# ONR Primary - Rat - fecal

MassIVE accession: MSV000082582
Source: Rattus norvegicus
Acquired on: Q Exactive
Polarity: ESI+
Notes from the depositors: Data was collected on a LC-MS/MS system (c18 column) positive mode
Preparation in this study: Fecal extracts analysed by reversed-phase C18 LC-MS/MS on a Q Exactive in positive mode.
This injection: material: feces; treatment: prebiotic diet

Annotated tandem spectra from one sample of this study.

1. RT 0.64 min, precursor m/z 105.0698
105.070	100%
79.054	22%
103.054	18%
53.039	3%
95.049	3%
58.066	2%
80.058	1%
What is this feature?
Assigned ions: 79.054 C6H7+, 53.039 C4H5+. Ion formula C8H9+; adduct and structure open.

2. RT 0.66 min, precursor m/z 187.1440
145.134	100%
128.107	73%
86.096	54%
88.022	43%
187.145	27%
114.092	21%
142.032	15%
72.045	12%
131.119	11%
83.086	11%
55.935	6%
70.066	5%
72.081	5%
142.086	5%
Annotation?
Neutral losses: C2H2O (ketene) to 145.134. C9H18N2O2, [M+H]+: N-(5-acetamidopentyl)acetamide or an isomer (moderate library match). CC(=O)NCCCCCNC(C)=O. Compound class: Organic acids and derivatives > Carboxylic acids and derivatives.

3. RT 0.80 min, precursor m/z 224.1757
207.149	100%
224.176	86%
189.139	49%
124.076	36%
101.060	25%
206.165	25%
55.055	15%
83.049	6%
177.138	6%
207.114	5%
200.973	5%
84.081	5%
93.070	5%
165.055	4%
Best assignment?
Fragment formulas: 207.149 C12H19N2O+, 206.165 C12H20N3+, 189.139 C12H17N2+, 124.076 C7H10NO+. Best ion formula, uncertain: C12H22N3O+.

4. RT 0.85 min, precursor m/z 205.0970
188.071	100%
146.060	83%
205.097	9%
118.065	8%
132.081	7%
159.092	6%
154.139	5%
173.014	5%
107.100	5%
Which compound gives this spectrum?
Neutral losses: H3N (ammonia) to 188.071. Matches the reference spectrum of Tryptophan. Formula C11H12N2O2, ion [M+H]+, structure NC(Cc1c[nH]c2ccccc12)C(=O)O. The spectrum does not separate it from O=C(O)CNCc1c[nH]c2ccccc12. (Indoles and derivatives)

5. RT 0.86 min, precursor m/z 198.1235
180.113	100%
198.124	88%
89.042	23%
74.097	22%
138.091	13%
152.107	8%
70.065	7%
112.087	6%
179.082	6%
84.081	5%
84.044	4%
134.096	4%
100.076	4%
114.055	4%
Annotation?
Main product ions: 180.113 C9H14N3O+, 138.091 C8H12NO+, 112.087 C5H10N3+, 84.081 C5H10N+, 74.097 C4H12N+, 70.065 C4H8N+. Ion formula C9H16N3O2+; adduct and structure open.
Chance of each structure for C9H15N3O2 [M+H]+: O=C(O)CCCNCCc1cnc[nH]1 (in silico) 13%; CC(CC(=O)O)NCCc1c[nH]cn1 3%; other 84%

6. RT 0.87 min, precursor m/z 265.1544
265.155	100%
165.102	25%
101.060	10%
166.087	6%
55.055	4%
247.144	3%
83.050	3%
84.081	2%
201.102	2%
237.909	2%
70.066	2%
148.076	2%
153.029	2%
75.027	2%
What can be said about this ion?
Main product ions: 166.087 C9H12NO2+, 165.102 C9H13N2O+, 101.060 C5H9O2+. Ion formula C14H21N2O3+; adduct and structure open.

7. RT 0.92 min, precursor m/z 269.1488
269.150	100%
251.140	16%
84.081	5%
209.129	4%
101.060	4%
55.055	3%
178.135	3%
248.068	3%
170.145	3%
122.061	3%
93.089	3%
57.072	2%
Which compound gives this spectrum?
Fragments: 251.140 C13H19N2O3+, 209.129 C11H17N2O2+, 101.060 C5H9O2+, 84.081 C5H10N+. Best ion formula, uncertain: C13H21N2O4+.

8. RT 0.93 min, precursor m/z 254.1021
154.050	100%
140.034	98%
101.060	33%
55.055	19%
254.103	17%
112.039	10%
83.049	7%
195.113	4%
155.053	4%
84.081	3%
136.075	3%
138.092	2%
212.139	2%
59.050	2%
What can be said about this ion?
Assigned ions: 154.050 C7H8NO3+, 140.034 C6H6NO3+, 101.060 C5H9O2+, 55.055 C4H7+. Ion formula C12H16NO5+; adduct and structure open. Likely class: Pyridines and derivatives.

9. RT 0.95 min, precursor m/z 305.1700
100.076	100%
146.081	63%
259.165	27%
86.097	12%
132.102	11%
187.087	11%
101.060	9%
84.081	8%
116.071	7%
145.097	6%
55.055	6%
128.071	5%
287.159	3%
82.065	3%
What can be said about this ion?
Main product ions: 259.165 C12H23N2O4+, 146.081 C6H12NO3+, 100.076 C5H10NO+. Ion C13H25N2O6+, likely [M+H]+ of C13H24N2O6; structure open. Likely class: Carboxylic acids and derivatives.
Chance of each structure for C13H24N2O6 [M+H]+: CCC(C)C(NC(=O)C(NC(C)C(=O)O)C(C)O)C(=O)O (in silico) 5%; CCC(C)C(NC(=O)C(C)NC(C(=O)O)C(C)O)C(=O)O (in silico) 5%; other 90%

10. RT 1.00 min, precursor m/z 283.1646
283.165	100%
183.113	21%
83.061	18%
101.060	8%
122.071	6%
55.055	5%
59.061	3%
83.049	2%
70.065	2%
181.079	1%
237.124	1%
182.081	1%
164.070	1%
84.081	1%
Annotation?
Ion formula C14H23N2O4+; adduct and structure open. This ion alone may not settle the call.

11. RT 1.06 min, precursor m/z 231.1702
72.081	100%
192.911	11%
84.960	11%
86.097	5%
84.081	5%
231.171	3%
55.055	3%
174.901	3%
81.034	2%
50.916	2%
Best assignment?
Fragment formulas: 86.097 C5H12N+, 84.081 C5H10N+, 72.081 C4H10N+. Ion C11H23N2O3+, likely [M+H]+ of C11H22N2O3; structure open. Likely class: Carboxylic acids and derivatives.
Chance of each structure for C11H22N2O3 [M+H]+: Valylleucine, CC(C)CC(NC(=O)C(N)C(C)C)C(=O)O 8%; ValylIsoleucine, CCC(C)C(NC(=O)C(N)C(C)C)C(=O)O 5%; other 87%

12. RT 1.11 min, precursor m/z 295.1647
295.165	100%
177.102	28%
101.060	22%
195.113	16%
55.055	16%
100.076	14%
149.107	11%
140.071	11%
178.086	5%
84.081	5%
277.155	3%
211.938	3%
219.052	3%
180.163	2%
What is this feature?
Peaks explained: 177.102 C10H13N2O+, 101.060 C5H9O2+. Ion formula C15H23N2O4+; adduct and structure open.
